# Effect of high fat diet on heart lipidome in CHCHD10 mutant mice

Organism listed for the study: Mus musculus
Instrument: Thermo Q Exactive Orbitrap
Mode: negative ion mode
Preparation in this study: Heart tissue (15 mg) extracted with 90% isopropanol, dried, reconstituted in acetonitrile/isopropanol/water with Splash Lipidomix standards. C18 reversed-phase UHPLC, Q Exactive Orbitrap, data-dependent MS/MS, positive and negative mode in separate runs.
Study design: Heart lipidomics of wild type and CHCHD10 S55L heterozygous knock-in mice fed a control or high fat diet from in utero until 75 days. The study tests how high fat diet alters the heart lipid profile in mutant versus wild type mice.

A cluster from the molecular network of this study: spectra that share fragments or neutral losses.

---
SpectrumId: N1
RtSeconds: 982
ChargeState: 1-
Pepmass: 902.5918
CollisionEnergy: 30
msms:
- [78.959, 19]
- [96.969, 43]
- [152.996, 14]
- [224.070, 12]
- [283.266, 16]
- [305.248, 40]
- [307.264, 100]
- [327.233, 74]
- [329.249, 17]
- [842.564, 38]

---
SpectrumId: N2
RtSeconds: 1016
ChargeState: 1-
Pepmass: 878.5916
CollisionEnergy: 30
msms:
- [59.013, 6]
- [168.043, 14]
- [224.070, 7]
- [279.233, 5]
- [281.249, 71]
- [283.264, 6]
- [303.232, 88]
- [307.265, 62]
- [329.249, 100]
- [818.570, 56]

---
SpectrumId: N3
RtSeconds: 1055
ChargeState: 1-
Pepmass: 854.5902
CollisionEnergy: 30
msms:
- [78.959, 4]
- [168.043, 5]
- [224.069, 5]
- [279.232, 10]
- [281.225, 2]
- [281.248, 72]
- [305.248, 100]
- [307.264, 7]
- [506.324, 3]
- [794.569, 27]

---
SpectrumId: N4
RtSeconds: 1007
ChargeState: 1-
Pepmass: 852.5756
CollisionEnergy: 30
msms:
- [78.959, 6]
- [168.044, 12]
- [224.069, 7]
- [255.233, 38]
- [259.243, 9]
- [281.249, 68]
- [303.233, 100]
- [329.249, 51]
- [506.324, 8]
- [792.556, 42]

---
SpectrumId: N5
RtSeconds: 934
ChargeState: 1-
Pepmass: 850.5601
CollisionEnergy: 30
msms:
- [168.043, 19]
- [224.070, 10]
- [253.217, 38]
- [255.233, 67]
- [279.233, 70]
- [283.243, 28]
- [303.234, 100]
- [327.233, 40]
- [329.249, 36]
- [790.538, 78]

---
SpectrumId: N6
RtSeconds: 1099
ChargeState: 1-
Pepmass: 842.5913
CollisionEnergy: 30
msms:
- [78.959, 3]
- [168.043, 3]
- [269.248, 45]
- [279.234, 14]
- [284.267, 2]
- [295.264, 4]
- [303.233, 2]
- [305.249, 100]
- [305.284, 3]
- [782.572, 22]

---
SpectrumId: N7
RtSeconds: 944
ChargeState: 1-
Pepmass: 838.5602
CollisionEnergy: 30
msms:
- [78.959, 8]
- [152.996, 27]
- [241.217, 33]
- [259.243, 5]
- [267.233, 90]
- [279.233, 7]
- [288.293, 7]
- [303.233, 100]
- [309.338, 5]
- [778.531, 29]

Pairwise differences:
N1 vs N2: delta m/z 24.000, +C2
N2 vs N3: delta m/z 24.001, +C2
N2 vs N5: delta m/z 28.031, +C2H4
N3 vs N6: delta m/z 11.999, +C
N4 vs N5: delta m/z 2.016, +H2
N4 vs N7: delta m/z 14.015, +CH2

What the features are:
N1: Likely formula C50H84NO8P ([M+HCOO]-, ion C51H85NO10P-). Likely class: Glycerophospholipids.
N2: phosphatidylcholine; PC 40:6; C48H84NO8P; [M+HCOO]-. Sum composition; the individual chains are not resolved.
N3: Lipid: PC 18:1_20:3 (C46H84NO8P, [M+HCOO]-).
N5: Level 3: PC 38:6 | C46H80NO8P | [M+HCOO]-.
N6: Head-group and chain ions give phosphatidylcholine: PC 17:0_20:3, C45H84NO8P, [M+HCOO]-. Chain lengths come from the fragments; sn-positions and double-bond positions are open.
N4: PC 38:5, C46H82NO8P, [M+HCOO]-; phosphatidylcholine by its class-specific fragments. Only the total of carbons and double bonds is known.
N7: Likely formula C45H80NO8P ([M+HCOO]-, ion C46H81NO10P-). Likely class: Glycerophospholipids.
